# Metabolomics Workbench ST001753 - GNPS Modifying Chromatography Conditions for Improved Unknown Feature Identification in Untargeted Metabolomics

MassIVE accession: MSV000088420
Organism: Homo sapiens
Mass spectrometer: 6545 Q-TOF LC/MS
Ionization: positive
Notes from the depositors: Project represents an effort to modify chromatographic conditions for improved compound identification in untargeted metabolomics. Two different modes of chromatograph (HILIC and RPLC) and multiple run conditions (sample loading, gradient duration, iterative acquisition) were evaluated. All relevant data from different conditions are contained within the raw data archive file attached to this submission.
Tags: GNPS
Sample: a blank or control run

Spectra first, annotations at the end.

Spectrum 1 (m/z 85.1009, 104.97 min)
(41.0398 81)
(43.0550 100) <C3H7+ loss of C3H6>
(68.0239 13)
Spectrum 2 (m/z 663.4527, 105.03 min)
(71.0862 4)
(301.0489 2)
(327.0758 3)
(343.1359 2)
(383.1411 3) <C22H24O4P+>
(439.2012 9) <C26H32O4P+>
(495.2679 24) <C30H40O4P+>
(551.3285 55) <C34H48O4P+>
(551.6128 1)
(551.6453 1)
(552.3307 3)
(607.3910 97) <C38H56O4P+ loss of C4H8>
(608.3223 1)
(608.3938 4)
(608.4385 1)
(643.1868 1)
(645.5073 1)
(663.4562 100) <C42H64O4P+ precursor>
Spectrum 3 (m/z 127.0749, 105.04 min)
(41.0399 7)
(43.0189 3)
(43.0552 21) <C3H7+ loss of C4H4O2>
(53.0403 6)
(55.0539 4)
(57.0709 2)
(67.0547 11) <C5H7+ loss of C2H4O2>
(68.0249 3)
(77.0403 1)
(79.0552 26) <C6H7+ loss of CH4O2>
(81.0706 100) <C6H9+ loss of CH2O2>
Spectrum 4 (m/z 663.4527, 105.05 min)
(273.2574 4)
(281.2507 3)
(383.1448 3)
(439.2080 5)
(495.2691 39) <C30H40O4P+>
(495.4131 2)
(501.1112 2)
(551.2740 2)
(551.3290 55) <C34H48O4P+>
(551.7134 2)
(552.3305 5)
(606.5846 2)
(607.0431 2)
(607.2252 2)
(607.3041 3)
(607.3923 100) <C38H56O4P+ loss of C4H8>
(608.3933 5)
(663.4554 79) <C42H64O4P+ precursor>
Spectrum 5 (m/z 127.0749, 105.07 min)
(41.0385 6) <C3H5+ loss of C4H6O2>
(43.0176 5) <C2H3O+ loss of C5H8O>
(43.0547 14) <C3H7+ loss of C4H4O2>
(44.0490 1)
(53.0383 5) <C4H5+ loss of C3H6O2>
(55.0539 1)
(57.0704 8) <C4H9+ loss of C3H2O2>
(65.0388 2)
(67.0538 3)
(79.0539 16) <C6H7+ loss of CH4O2>
(81.0701 100) <C6H9+ loss of CH2O2>
(85.0519 1)
(109.0635 2)
Spectrum 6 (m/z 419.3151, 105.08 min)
(43.0544 13) <C3H7+>
(57.0702 76) <C4H9+>
(71.0855 100) <C5H11+>
(85.1007 35) <C6H13+>
(115.0738 3)
(123.1156 4)
(127.1459 8)
(149.0233 94) <C8H5O3+>
(149.0779 1)
(167.0325 4)
(419.3206 3) <C26H43O4+ precursor>
Spectrum 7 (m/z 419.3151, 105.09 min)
(41.0393 7)
(43.0542 10) <C3H7+>
(57.0701 57) <C4H9+>
(71.0858 68) <C5H11+>
(85.1011 55) <C6H13+>
(88.0149 1)
(127.1485 6) <C9H19+>
(149.0001 4)
(149.0232 100) <C8H5O3+>
Spectrum 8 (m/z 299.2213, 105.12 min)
(41.0374 4)
(43.0544 2)
(44.0578 2)
(57.0697 34) <C4H9+>
(71.0860 64) <C5H11+>
(81.0699 100) <C6H9+>
(81.1116 2)
(85.1023 5) <C6H13+>
(99.0797 6) <C6H11O+>
(109.0626 17)
(127.0756 18) <C7H11O2+>
(130.1569 3)
(155.0696 65) <C8H11O3+>
(197.1345 3)
(203.2000 2)
Spectrum 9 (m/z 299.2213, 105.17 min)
(41.0398 3)
(43.0547 11) <C3H7+>
(57.0703 56) <C4H9+>
(71.0861 77) <C5H11+>
(81.0702 100) <C6H9+>
(82.0724 4)
(85.1016 14) <C6H13+>
(95.0843 5)
(107.0849 5) <C8H11+>
(109.0652 67) <C7H9O+>
(127.0757 44) <C7H11O2+>
(133.1022 8) <C10H13+>
(151.1151 2)
(155.0706 67) <C8H11O3+>
(155.1294 1)
(239.0895 3)
(282.2741 5)
(282.3119 1)
Spectrum 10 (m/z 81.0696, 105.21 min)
(41.0389 100) <C3H5+ loss of C3H4>
(51.0232 2)
(53.0388 41) <C4H5+ loss of C2H4>
(55.0534 7) <C4H7+ loss of C2H2>
(62.9641 3)
(65.0377 4)
(66.0472 7)
(77.0389 13)
(79.0543 48)
(81.0697 39) <C6H9+ precursor>
Spectrum 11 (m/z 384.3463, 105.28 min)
(57.0696 46) <C4H9+>
(59.0489 22) <C3H7O+>
(69.0699 34) <C5H9+>
(81.0696 26) <C6H9+>
(83.0860 81) <C6H11+>
(95.0868 27)
(97.0628 26)
(97.1012 85) <C7H13+>
(100.0769 35) <C5H10NO+>
(109.1022 40) <C8H13+>
(111.1157 37)
(114.0912 32) <C6H12NO+>
(121.1021 54) <C9H13+>
(135.1173 21) <C10H15+>
(219.2103 18)
(251.2381 29) <C17H31O+>
(321.3131 56)
(338.3407 100) <C22H44NO+ loss of CH2O2>
Spectrum 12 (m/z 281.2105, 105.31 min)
(41.0395 5) <C3H5+>
(43.0550 87) <C3H7+>
(55.0183 2)
(57.0709 93) <C4H9+>
(71.0862 100) <C5H11+>
(79.0547 3)
(81.0706 75) <C6H9+>
(85.1018 41) <C6H13+>
(109.0654 32) <C7H9O+>
(127.0745 11) <C7H11O2+>
(155.0696 12) <C8H11O3+>
Spectrum 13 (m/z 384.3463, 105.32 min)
(57.0715 59)
(83.0850 59) <C6H11+>
(86.0610 23) <C4H8NO+>
(95.0866 48) <C7H11+>
(97.1026 47)
(107.0861 23) <C8H11+>
(111.1175 17) <C8H15+>
(128.1053 19)
(139.1111 27) <C9H15O+>
(153.1263 19)
(163.1501 17)
(212.2006 24) <C13H26NO+>
(268.2611 24)
(282.2811 18) <C18H36NO+>
(303.3051 54) <C22H39+ loss of CH7NO3>
(321.3125 44)
(338.3434 100) <C22H44NO+ loss of CH2O2>
(384.3508 23) <C23H46NO3+ precursor>
Spectrum 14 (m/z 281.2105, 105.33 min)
(41.0391 3)
(43.0178 1)
(43.0552 64) <C3H7+>
(55.0550 1)
(57.0708 73) <C4H9+>
(71.0861 100) <C5H11+>
(79.0551 1)
(81.0706 70) <C6H9+>
(85.1019 28) <C6H13+>
(99.0826 1)
(109.0654 27) <C7H9O+>
(109.0974 2)
(127.0762 10) <C7H11O2+>
(155.0700 7) <C8H11O3+>
Spectrum 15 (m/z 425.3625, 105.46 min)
(43.0552 8)
(57.0708 51) <C4H9+ (*CC(C)C)>
(71.0862 100) <C5H11+ (*CCC(C)C)>
(81.0704 13) <C6H9+>
(85.1017 51) <C6H13+ (*CCCC(C)C)>
(109.0653 15) <C7H9O+>
(127.0756 16) <C7H11O2+>
(127.1485 4) <C9H19+ (*CCCCCCC(C)C)>
(155.0708 80) <C8H11O3+>
Spectrum 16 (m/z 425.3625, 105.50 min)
(43.0550 7)
(57.0709 51) <C4H9+ (*CC(C)C)>
(71.0862 100) <C5H11+ (*CCC(C)C)>
(81.0704 13) <C6H9+>
(85.1019 51) <C6H13+ (*CCCC(C)C)>
(109.0653 16) <C7H9O+>
(127.0760 17) <C7H11O2+>
(127.1484 4) <C9H19+ (*CCCCCCC(C)C)>
(155.0711 82) <C8H11O3+>
Spectrum 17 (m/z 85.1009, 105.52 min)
(41.0388 89) <C3H5+ loss of C3H8>
(41.0697 3)
(43.0177 17)
(43.0544 100) <C3H7+ loss of C3H6>
(55.0540 13) <C4H7+ loss of C2H6>
(55.0752 1)
Spectrum 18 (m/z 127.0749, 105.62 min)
(41.0382 7) <C3H5+ loss of C4H6O2>
(43.0178 5) <C2H3O+ loss of C5H8O>
(43.0544 20) <C3H7+ loss of C4H4O2>
(53.0389 4) <C4H5+ loss of C3H6O2>
(57.0700 4)
(67.0539 5) <C5H7+ loss of C2H4O2>
(79.0543 18) <C6H7+ loss of CH4O2>
(81.0696 100) <C6H9+ loss of CH2O2>
(99.0802 1)
Spectrum 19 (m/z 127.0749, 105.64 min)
(41.0388 7) <C3H5+ loss of C4H6O2>
(43.0181 6) <C2H3O+ loss of C5H8O>
(43.0546 13) <C3H7+ loss of C4H4O2>
(53.0393 5) <C4H5+ loss of C3H6O2>
(55.0532 4) <C4H7+ loss of C3H4O2>
(57.0701 6) <C4H9+ loss of C3H2O2>
(67.0537 3)
(79.0545 16) <C6H7+ loss of CH4O2>
(81.0697 100) <C6H9+ loss of CH2O2>
Spectrum 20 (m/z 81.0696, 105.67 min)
(41.0394 100) <C3H5+ loss of C3H4>
(51.0236 2)
(53.0394 70) <C4H5+ loss of C2H4>
(55.0553 9) <C4H7+ loss of C2H2>
(62.9643 2)
(65.0387 11) <C5H5+ loss of CH4>
(66.0460 10)
(77.0394 31)
(79.0544 90)
(81.0705 39) <C6H9+ precursor>

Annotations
1 (85.1009): Composition C6H13+; not identified further.
2 (663.4527): [M+H]+ of C42H63O4P. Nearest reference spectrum Tris(2,4-di-tert-butylphenyl)phosphate, CC(C)(C)c1ccc(OP(=O)(Oc2ccc(C(C)(C)C)cc2C(C)(C)C)Oc2ccc(C(C)(C)C)cc2C(C)(C)C)c(C(C)(C)C)c1; the fit is partial, so an isomer is as likely. Compound class: Organic acids and derivatives / Organic phosphoric acids and derivatives.
3 (127.0749): Composition C7H11O2+; not identified further. (p = 1.00)
4 (663.4527): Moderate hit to Tris(2,4-di-tert-butylphenyl)phosphate, CC(C)(C)c1cc(C(C)(C)C)ccc1OP(=O)(Oc1ccc(C(C)(C)C)cc1C(C)(C)C)Oc1ccc(C(C)(C)C)cc1C(C)(C)C; C42H63O4P as [M+H]+. The formula is firmer than the structure.
5 (127.0749): Composition C7H11O2+; not identified further.
6 (419.3151): C26H42O4, seen as [M+H]+. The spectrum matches Bis(3,5,5-trimethylhexyl) phthalate, CC(CCOC(=O)c1ccccc1C(=O)OCCC(C)CC(C)(C)C)CC(C)(C)C (MSI level 2). The spectrum does not separate it from Diisononyl phthalate (CC(C)CCCCCCOC(=O)c1ccccc1C(=O)OCCCCCCC(C)C).
7 (419.3151): [M+H]+ of Bis(3,5,5-trimethylhexyl) phthalate (C26H42O4); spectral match. CC(CCOC(=O)c1ccccc1C(=O)OCCC(C)CC(C)(C)C)CC(C)(C)C The isomer Maxacalcitol (C=C1C(=CC=C2CCCC3(C)C2CCC3C(C)OCCC(C)(C)O)CC(O)CC1O) fits about as well.
8 (299.2213): Ion C17H31O4+, likely [M+H]+ of C17H30O4; structure open. (p = 0.99).
Ranked candidates for C17H30O4 [M+H]+: 0.07 2-(7-methyloctoxycarbonyl)cyclohexane-1-carboxylic acid, CC(C)CCCCCCOC(=O)C1CCCCC1C(=O)O (in silico) | 0.05 Mono-isononyl-cyclohexane-1,2-dicarboxylate, CCCCC(C)CCCOC(=O)C1CCCCC1C(=O)O | 0.88 other
9 (299.2213): Ion C17H31O4+, likely [M+H]+ of C17H30O4; structure open.
Ranked candidates for C17H30O4 [M+H]+: 0.07 2-(7-methyloctoxycarbonyl)cyclohexane-1-carboxylic acid, CC(C)CCCCCCOC(=O)C1CCCCC1C(=O)O (in silico) | 0.05 Mono-isononyl-cyclohexane-1,2-dicarboxylate, CCCCC(C)CCCOC(=O)C1CCCCC1C(=O)O | 0.88 other
10 (81.0696): Tentative composition C6H9+. May be an in-source fragment.
11 (384.3463): Ion C23H46NO3+, likely [M+H]+ of C23H45NO3; structure open. Class: Fatty Acyls.
12 (281.2105): Composition C17H29O3+; not identified further. (p = 0.99)
13 (384.3463): Ion C23H46NO3+, likely [M+H]+ of C23H45NO3; structure open.
Ranked candidates for C23H45NO3 [M+H]+: 0.20 23-amino-23-oxotricosanoic acid, NC(=O)CCCCCCCCCCCCCCCCCCCCCC(=O)O | 0.80 other
14 (281.2105): Composition C17H29O3+; not identified further. (p = 0.99)
15 (425.3625): [M+H]+, C26H48O4, CC(C)CCCCCCOC(=O)C1CCCCC1C(=O)OCCCCCCC(C)C, DINCH [level 2]
16 (425.3625): [M+H]+ of DINCH (C26H48O4); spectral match. CC(C)CCCCCCOC(=O)C1CCCCC1C(=O)OCCCCCCC(C)C
17 (85.1009): Composition C6H13+; not identified further. (p = 0.92)
18 (127.0749): Composition C7H11O2+; not identified further.
19 (127.0749): Composition C7H11O2+; not identified further. (p = 1.00)
20 (81.0696): Tentative composition C6H9+. Possibly an in-source product of 18.
